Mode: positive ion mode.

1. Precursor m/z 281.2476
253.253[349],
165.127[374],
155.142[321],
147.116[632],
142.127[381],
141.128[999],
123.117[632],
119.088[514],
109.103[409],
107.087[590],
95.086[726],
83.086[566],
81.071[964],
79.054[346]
Composition C18H33O2+; not identified further. RT = 5.2 min.
Peak formulas, by exact mass: 253.253 C17H33O+; 165.127 C11H17O+; 147.116 C11H15+; 141.128 C9H17O+; 123.117 C9H15+; 107.087 C8H11+; 95.086 C7H11+; 83.086 C6H11+; 81.071 C6H9+; 79.054 C6H7+

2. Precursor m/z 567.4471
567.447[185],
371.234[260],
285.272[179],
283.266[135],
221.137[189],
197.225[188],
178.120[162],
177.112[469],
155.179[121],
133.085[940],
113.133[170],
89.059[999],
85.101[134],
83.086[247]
C30H63O9+; most likely C30H62O9 as [M+H]+. No structure assigned. Likely class: Organooxygen compounds. RT = 5.3 min.
Peak formulas, by exact mass: 567.447 C30H63O9+ (precursor); 177.112 C8H17O4+; 133.085 C6H13O3+; 113.133 C8H17+; 89.059 C4H9O2+; 85.101 C6H13+; 83.086 C6H11+
Possible structures for C30H62O9 [M+H]+ (probability): CCCCCCCCCCCCCCOCCOCCOCCOCCOCCOCCOCCOCCO (49%); none of these (51%)

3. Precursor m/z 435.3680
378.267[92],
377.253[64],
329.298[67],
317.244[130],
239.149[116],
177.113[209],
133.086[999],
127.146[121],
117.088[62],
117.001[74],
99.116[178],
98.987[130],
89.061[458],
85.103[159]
C24H51O6+; most likely C24H50O6 as [M+H]+. No structure assigned. Likely class: Organooxygen compounds. RT = 5.5 min.
Peak formulas, by exact mass: 239.149 C10H23O6+; 99.116 C7H15+
Possible structures for C24H50O6 [M+H]+ (probability): CCCCCCCCCCCCCCOCCOCCOCCOCCOCCO (39%); CCCCCCCCOCCOCCOCCOCCOCCOCCCCCC (13%); none of these (48%)

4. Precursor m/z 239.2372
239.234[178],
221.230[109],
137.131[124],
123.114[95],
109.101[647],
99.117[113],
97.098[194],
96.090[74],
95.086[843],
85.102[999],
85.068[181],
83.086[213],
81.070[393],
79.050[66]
Composition C16H31O+; not identified further. Likely class: Fatty Acyls. RT = 6.5 min.
Peak formulas, by exact mass: 109.101 C8H13+; 99.117 C7H15+; 95.086 C7H11+; 85.102 C6H13+; 83.086 C6H11+; 81.070 C6H9+

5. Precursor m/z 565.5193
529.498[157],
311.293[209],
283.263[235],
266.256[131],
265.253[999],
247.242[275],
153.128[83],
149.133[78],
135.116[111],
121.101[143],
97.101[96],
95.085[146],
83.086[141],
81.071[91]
Composition C36H69O4+; not identified further. RT = 6.6 min.
Peak formulas, by exact mass: 529.498 C36H65O2+; 283.263 C18H35O2+; 265.253 C18H33O+; 247.242 C18H31+; 153.128 C10H17O+; 149.133 C11H17+; 135.116 C10H15+; 121.101 C9H13+; 97.101 C7H13+; 95.085 C7H11+; 83.086 C6H11+

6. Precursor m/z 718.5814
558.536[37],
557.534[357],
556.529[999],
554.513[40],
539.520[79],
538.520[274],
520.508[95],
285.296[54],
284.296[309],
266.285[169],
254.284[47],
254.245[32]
Lipid HexCer 34:0;O3 (C40H79NO9, [M+H]+); chains and positions are not fixed. RT = 6.9 min.
Peak formulas, by exact mass: 556.529 C34H70NO4+; 554.513 C34H68NO4+; 539.520 C38H67O+; 538.520 C34H68NO3+; 520.508 C34H66NO2+; 284.296 C18H38NO+; 266.285 C18H36N+; 254.284 C17H36N+

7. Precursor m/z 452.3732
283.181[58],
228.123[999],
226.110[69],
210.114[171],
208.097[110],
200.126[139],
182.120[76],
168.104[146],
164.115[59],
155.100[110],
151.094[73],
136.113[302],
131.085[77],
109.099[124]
Composition C27H50NO4+; not identified further. RT = 7.0 min.
Peak formulas, by exact mass: 228.123 C11H18NO4+; 208.097 C11H14NO3+; 136.113 C9H14N+

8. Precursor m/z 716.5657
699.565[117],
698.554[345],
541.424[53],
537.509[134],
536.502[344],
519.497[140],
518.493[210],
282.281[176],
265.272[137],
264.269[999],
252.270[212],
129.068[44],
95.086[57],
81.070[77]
C40H78NO9+; most likely C40H77NO9 as [M+H]+. No structure assigned. Likely class: Sphingolipids. RT = 7.1 min.
Peak formulas, by exact mass: 518.493 C34H64NO2+; 264.269 C18H34N+; 252.270 C17H34N+; 95.086 C7H11+; 81.070 C6H9+

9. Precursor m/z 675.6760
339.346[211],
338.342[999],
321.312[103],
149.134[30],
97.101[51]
Composition C44H87N2O2+; not identified further. RT = 7.4 min.
Peak formulas, by exact mass: 338.342 C22H44NO+; 97.101 C7H13+

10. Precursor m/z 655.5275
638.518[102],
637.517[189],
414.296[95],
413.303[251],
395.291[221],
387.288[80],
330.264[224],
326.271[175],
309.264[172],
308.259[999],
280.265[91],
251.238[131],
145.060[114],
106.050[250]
C37H71N2O7+; most likely C37H70N2O7 as [M+H]+. No structure assigned. RT = 7.9 min.
Peak formulas, by exact mass: 637.517 C37H69N2O6+; 395.291 C22H39N2O4+; 330.264 C18H36NO4+; 326.271 C22H34N2+•; 308.259 C19H34NO2+; 280.265 C18H34NO+; 251.238 C17H31O+; 145.060 C5H9N2O3+; 106.050 C3H8NO3+
Possible structures for C37H70N2O7 [M+H]+ (probability): CC(C)CCCCCCCCCCCC(=O)OC(CCCCCCCCCCCC(C)C)CC(=O)NCC(=O)NC(CO)C(=O)O (49%); NAGlySer 15:0/17:0, CCCCCCCCCCCCCCC(=O)OC(CCCCCCCC)CCCCCCCC(=O)NCC(=O)NC(CO)C(=O)O (5%); none of these (46%)

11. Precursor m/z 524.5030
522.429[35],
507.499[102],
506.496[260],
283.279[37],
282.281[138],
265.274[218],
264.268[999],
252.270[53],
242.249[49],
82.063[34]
Cer 18:1;O2/15:0, C33H65NO3, [M+H]+; ceramide by its class-specific fragments. RT = 8.4 min.
Peak formulas, by exact mass: 506.496 C33H64NO2+; 264.268 C18H34N+

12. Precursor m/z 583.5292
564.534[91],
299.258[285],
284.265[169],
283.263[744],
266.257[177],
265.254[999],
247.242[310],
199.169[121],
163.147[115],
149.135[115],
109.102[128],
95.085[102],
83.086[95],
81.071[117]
C36H71O5+; most likely C36H70O5 as [M+H]+. No structure assigned. RT = 8.4 min.
Peak formulas, by exact mass: 299.258 C18H35O3+; 283.263 C18H35O2+; 265.254 C18H33O+; 247.242 C18H31+; 199.169 C12H23O2+; 109.102 C8H13+; 95.085 C7H11+; 83.086 C6H11+
Possible structures for C36H70O5 [M+H]+ (probability): 12-(12-hydroxyoctadecanoyloxy)octadecanoic acid, CCCCCCC(O)CCCCCCCCCCC(=O)OC(CCCCCC)CCCCCCCCCCC(=O)O (13%); 12-(7-hydroxyoctadecanoyloxy)octadecanoic acid, CCCCCCCCCCCC(O)CCCCCC(=O)OC(CCCCCC)CCCCCCCCCCC(=O)O (6%); none of these (81%)

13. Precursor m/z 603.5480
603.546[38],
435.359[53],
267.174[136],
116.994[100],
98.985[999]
C36H76O4P+; most likely C36H75O4P as [M+H]+. No structure assigned. Likely class: Organic phosphoric acids and derivatives. RT = 8.4 min.
Peak formulas, by exact mass: 603.546 C36H76O4P+ (precursor); 98.985 H4O4P+
Possible structures for C36H75O4P [M+H]+ (probability): tridodecyl phosphate, CCCCCCCCCCCCOP(=O)(OCCCCCCCCCCCC)OCCCCCCCCCCCC (45%); tris(2-butyloctyl) phosphate, CCCCCCC(CCCC)COP(=O)(OCC(CCCC)CCCCCC)OCC(CCCC)CCCCCC (6%); tris(10-methylundecyl) phosphate, CC(C)CCCCCCCCCOP(=O)(OCCCCCCCCCC(C)C)OCCCCCCCCCC(C)C (6%); tris(2,6,8-trimethylnonyl) phosphate, CC(C)CC(C)CCCC(C)COP(=O)(OCC(C)CCCC(C)CC(C)C)OCC(C)CCCC(C)CC(C)C (5%); none of these (38%)

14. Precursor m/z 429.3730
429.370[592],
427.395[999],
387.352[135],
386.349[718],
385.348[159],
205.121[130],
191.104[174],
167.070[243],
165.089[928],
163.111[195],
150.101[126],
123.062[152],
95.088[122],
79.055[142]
Unknown. RT = 8.6 min

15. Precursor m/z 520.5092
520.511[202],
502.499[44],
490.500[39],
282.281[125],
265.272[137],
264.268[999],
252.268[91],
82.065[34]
Composition C34H66NO2+; not identified further. Likely class: Sphingolipids. RT = 8.8 min.
Peak formulas, by exact mass: 520.511 C34H66NO2+ (precursor); 502.499 C34H64NO+; 282.281 C18H36NO+; 264.268 C18H34N+; 252.268 C17H34N+

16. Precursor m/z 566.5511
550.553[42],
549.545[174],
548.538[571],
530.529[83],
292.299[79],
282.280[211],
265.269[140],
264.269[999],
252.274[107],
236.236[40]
Fragments are those of a ceramide. Mass fits Cer 18:1;O2/18:0, C36H71NO3, as [M+H]+. Double-bond positions are not determined. RT = 9.5 min.
Peak formulas, by exact mass: 282.280 C18H36NO+; 264.269 C18H34N+

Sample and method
Organism or sample type: Homo sapiens
MS platform: maXis
Extract: 90% ethanol
Material: feces (swab extract)
Method: RP C18 LC-MS/MS positive, maXis qTOF
Study: AMG 500 antibiotics 09222016
